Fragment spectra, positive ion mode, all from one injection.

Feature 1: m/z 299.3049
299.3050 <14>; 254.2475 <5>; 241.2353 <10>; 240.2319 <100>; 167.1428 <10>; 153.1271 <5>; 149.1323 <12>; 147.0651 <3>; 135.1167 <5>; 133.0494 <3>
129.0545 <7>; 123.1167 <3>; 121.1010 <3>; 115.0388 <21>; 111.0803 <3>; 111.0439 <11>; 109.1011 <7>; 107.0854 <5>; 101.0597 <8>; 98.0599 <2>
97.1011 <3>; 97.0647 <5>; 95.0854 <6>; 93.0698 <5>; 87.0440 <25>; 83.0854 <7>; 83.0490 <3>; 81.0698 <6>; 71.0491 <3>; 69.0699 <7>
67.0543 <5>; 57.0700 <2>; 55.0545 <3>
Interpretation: C18H39N2O+; most likely C18H39N2O as [M]+. No structure assigned. (p = 0.93). RT 5.2 min.
Chance of each structure for C18H39N2O [M]+: 3-(dodecanoylamino)propyl-trimethylazanium, CCCCCCCCCCCC(=O)NCCC[N+](C)(C)C 43%; none of these 57%

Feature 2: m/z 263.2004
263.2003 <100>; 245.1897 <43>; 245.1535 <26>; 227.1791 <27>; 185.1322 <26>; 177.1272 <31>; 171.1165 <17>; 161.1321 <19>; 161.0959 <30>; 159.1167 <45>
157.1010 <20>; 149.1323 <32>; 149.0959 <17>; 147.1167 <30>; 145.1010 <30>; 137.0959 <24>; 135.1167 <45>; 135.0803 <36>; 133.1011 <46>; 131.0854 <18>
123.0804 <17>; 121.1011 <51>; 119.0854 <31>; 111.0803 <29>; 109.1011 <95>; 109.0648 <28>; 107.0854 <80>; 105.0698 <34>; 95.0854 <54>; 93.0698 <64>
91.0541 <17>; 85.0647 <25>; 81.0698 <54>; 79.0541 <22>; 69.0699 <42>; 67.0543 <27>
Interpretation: Ion formula C17H27O2+; adduct and structure open. (p = 1.00). RT 5.0 min.

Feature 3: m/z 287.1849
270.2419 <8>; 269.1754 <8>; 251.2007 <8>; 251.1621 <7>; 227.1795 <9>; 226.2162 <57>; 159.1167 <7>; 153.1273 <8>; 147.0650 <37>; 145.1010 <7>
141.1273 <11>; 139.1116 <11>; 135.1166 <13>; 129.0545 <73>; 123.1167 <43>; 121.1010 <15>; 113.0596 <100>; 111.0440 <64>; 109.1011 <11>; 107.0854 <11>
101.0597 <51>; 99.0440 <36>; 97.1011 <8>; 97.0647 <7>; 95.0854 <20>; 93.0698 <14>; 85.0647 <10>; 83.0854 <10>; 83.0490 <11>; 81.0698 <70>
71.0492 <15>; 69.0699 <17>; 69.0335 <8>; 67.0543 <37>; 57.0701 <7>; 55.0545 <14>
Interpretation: Ion formula C15H27O5+; adduct and structure open. (p = 0.93). RT 5.1 min.

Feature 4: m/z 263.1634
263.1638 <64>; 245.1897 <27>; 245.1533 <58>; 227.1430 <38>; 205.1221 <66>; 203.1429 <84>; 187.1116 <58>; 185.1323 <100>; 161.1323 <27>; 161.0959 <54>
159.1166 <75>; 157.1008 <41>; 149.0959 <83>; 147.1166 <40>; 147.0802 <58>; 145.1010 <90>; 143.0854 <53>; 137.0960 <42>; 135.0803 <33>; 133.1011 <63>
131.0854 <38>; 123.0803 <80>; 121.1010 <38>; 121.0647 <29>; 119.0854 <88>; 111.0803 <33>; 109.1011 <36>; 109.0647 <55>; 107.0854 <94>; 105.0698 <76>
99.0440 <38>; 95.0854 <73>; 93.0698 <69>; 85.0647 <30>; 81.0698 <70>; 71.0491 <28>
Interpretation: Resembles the [M+H-2H2O]+ spectrum of Dihydroartemisinin (CC1CCC2C(C)C(O)OC3OC4(C)CCC1C32OO4, m/z 249.1485); the precursor differs by +CH2. That gives C16H23O3+. Probably one more CH2 (methylated form or homolog); the site is not known. Treat the relationship as a lead only. RT 5.2 min.

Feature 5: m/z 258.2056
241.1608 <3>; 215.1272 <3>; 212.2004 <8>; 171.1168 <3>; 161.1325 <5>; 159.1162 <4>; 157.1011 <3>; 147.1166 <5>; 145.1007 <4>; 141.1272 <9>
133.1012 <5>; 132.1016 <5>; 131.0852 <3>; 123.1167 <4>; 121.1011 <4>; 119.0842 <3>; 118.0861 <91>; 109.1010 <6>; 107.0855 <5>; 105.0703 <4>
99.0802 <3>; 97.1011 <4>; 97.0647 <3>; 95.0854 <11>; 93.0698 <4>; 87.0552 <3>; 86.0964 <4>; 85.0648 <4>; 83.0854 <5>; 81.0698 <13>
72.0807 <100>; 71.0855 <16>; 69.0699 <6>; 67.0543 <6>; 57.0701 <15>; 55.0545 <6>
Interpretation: C14H27NO3, [M+H]+, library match (level 2). SMILES CCCCCCCCC(=O)NC(CCC)C(=O)O. RT 5.6 min.

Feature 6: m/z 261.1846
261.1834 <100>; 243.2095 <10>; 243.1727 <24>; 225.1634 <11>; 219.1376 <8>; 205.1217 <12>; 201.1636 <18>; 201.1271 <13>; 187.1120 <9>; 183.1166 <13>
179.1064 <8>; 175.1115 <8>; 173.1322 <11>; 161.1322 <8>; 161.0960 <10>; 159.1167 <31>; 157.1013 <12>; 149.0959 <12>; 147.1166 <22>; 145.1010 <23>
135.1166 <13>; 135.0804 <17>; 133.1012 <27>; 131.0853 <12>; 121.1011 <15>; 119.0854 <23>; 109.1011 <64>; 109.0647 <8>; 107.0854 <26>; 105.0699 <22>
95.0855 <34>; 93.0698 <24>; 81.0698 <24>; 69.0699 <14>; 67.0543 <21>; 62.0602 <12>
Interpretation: Ion formula C17H25O2+; adduct and structure open. (p = 1.00). RT 5.4 min.

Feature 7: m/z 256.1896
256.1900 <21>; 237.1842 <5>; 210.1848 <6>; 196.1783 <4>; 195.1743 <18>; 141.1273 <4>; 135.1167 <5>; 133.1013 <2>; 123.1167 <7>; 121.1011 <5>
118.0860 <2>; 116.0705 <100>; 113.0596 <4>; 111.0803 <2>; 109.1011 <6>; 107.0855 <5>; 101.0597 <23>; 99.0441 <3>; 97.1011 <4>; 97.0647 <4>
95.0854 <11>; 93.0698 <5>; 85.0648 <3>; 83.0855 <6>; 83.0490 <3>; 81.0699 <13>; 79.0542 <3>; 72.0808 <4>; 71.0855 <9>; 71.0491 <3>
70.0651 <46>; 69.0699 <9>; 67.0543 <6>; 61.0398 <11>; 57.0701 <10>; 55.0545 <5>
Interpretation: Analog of Leu-C9:0 (CCCCCCCCC(=O)NC(CC(C)C)C(=O)O); mass difference -16.0313, -CH4. Ion C14H26NO3+, neutral C14H25NO3. The scaffold is a hypothesis. RT 5.4 min.

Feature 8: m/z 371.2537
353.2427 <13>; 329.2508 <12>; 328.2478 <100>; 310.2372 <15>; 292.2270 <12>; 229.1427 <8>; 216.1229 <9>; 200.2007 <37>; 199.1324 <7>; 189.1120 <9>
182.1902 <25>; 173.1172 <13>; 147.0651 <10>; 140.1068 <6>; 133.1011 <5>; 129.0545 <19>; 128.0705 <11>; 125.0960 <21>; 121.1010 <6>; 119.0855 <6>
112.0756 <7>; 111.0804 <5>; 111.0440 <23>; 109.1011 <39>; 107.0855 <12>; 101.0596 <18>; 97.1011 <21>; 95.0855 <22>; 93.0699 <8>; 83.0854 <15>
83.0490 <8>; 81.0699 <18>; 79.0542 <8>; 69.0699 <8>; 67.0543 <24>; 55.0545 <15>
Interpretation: Best ion formula, uncertain: C19H35N2O5+. Another ion of the same compound would help confirm this. (p = 0.74). RT 5.0 min.

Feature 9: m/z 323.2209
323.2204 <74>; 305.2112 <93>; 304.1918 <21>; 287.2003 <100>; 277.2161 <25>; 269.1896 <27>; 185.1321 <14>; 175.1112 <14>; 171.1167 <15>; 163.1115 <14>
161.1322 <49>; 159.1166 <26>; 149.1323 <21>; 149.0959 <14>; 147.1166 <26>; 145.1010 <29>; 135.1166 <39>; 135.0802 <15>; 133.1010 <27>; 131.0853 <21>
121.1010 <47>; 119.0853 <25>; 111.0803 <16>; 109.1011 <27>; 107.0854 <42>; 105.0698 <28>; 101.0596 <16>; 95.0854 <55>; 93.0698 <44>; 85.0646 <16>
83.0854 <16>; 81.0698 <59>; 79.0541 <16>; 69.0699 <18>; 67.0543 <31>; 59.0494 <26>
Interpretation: Ion formula C19H31O4+; adduct and structure open. (p = 0.99). RT 5.6 min.

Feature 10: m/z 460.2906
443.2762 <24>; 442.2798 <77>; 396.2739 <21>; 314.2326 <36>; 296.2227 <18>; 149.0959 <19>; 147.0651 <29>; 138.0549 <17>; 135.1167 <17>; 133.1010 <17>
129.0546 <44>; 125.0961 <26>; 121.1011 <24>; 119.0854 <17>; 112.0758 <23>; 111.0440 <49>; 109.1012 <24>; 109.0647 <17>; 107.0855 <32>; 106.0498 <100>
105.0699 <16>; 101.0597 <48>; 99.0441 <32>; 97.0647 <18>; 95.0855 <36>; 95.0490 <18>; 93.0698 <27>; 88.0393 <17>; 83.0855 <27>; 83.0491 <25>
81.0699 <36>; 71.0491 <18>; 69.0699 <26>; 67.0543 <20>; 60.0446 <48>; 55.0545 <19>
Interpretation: Ion formula C23H42NO8+; adduct and structure open. (p = 0.92). RT 5.5 min.

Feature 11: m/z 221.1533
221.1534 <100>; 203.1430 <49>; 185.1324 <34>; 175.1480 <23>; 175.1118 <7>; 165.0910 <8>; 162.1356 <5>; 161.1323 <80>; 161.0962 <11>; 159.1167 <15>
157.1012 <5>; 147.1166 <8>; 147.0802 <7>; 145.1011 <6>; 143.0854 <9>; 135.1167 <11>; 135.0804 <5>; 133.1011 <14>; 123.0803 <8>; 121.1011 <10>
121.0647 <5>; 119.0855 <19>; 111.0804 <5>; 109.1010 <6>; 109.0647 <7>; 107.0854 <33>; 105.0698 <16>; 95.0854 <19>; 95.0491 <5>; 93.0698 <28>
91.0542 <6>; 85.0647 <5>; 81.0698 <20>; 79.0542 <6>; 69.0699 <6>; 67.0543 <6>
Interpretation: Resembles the [M+H-H2O]+ spectrum of Walleminone (C=C1CC(O)C(O)C(C)C(=O)CC2C1CC2(C)C, m/z 235.1693); the precursor differs by -CH2. Ion formula C14H21O2+. Treat the relationship as a lead only. RT 5.2 min.

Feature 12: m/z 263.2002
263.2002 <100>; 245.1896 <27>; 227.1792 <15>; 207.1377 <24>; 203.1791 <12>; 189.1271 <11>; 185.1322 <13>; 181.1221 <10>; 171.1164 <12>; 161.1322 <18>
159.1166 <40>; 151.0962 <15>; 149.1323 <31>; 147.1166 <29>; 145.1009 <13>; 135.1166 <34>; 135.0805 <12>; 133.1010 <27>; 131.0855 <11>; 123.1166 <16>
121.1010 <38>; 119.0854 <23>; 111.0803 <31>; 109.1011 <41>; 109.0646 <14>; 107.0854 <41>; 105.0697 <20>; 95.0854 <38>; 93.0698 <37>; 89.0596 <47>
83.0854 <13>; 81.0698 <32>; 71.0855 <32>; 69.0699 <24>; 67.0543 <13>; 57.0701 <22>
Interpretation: Ion formula C17H27O2+; adduct and structure open. (p = 0.99). RT 5.6 min.

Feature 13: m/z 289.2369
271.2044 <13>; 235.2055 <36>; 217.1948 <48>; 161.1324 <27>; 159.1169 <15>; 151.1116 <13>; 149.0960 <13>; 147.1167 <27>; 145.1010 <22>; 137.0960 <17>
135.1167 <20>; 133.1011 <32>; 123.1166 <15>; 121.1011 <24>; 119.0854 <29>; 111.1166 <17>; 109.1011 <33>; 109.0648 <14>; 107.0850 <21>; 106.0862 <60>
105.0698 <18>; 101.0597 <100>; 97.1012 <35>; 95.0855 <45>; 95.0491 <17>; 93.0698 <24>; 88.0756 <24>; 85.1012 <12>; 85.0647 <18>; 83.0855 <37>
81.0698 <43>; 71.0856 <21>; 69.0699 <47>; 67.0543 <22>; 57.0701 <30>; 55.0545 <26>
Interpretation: C16H33O4+; most likely C16H32O4 as [M+H]+. No structure assigned. (p = 0.96). RT 5.4 min.

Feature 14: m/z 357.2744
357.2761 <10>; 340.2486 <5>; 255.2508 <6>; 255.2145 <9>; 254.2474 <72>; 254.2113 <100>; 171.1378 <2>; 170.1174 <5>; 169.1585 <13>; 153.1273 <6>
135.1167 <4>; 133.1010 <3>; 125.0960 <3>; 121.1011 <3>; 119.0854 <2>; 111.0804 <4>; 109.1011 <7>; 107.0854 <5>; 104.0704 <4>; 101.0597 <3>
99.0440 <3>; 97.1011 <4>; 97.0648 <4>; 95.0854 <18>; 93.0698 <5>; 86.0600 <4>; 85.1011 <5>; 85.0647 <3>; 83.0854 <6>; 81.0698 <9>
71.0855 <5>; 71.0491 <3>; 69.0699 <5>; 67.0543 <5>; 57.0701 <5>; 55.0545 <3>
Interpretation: Best ion formula, uncertain: C19H37N2O4+. (p = 0.76). RT 5.3 min.

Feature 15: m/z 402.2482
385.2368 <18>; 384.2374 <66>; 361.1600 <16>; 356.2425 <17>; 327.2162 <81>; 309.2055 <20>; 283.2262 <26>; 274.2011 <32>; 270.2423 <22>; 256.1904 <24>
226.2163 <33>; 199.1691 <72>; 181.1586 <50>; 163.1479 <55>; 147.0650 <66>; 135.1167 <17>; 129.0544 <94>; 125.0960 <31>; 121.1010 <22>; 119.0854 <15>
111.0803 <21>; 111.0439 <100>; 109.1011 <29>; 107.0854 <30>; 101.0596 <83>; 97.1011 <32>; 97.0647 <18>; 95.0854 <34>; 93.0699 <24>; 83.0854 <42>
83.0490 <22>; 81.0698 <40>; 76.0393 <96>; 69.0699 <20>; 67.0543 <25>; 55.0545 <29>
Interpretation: C20H36NO7+; most likely C20H35NO7 as [M+H]+. No structure assigned. Likely class: Carboxylic acids and derivatives. (p = 1.00). RT 5.1 min.
Chance of each structure for C20H35NO7 [M+H]+: O=C(O)CCCCC(=O)OCCCCCCCCCCCC(=O)NCC(=O)O (in silico) 18%; none of these 82%

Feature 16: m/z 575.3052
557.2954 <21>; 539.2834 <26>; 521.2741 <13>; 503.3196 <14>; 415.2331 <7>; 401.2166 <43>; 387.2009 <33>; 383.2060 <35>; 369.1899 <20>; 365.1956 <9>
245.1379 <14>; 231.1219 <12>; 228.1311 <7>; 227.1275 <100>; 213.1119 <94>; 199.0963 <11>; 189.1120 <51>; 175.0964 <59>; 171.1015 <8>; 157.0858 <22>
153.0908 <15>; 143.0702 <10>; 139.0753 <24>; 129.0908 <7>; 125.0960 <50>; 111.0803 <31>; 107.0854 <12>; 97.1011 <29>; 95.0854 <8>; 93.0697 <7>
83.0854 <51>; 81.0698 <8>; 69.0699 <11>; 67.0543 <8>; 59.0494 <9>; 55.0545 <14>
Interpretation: Ion formula C28H47O12+; adduct and structure open. Likely class: Glycerolipids. (p = 1.00). RT 5.4 min.

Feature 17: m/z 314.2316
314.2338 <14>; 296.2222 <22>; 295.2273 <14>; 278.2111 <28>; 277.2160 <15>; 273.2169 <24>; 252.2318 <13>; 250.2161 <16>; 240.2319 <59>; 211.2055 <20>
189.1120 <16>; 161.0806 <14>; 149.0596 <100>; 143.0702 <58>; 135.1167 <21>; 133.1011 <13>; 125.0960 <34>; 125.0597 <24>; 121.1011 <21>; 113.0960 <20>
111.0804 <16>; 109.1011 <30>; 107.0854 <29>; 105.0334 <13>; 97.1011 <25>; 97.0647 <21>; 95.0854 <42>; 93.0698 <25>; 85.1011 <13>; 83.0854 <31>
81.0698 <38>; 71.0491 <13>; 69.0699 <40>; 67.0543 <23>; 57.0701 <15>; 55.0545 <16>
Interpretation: Best ion formula, uncertain: C17H32NO4+. (p = 0.88). RT 5.3 min.

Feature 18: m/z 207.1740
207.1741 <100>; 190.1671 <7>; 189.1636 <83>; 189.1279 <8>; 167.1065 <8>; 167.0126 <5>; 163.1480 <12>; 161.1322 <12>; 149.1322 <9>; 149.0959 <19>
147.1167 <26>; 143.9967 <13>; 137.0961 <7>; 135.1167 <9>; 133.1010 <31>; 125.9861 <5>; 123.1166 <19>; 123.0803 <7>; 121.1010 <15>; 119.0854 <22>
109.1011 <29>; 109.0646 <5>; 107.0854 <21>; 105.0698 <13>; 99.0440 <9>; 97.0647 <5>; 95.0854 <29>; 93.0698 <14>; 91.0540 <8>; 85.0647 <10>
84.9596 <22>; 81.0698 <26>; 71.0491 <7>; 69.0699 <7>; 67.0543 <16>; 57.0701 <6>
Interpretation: C14H23O+; most likely C14H22O as [M+H]+. No structure assigned. (p = 0.74). RT 5.6 min.

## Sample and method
Source given for the study: built environment
Mass spectrometer: Q Exactive
Study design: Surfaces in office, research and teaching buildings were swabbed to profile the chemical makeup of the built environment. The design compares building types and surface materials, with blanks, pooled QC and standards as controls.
Run details: method: C18 positive ESI Q Exactive Plus; extract: 50% ethanol; material: metal surface swab; setting: office building; surface location: stair_handrail
Title: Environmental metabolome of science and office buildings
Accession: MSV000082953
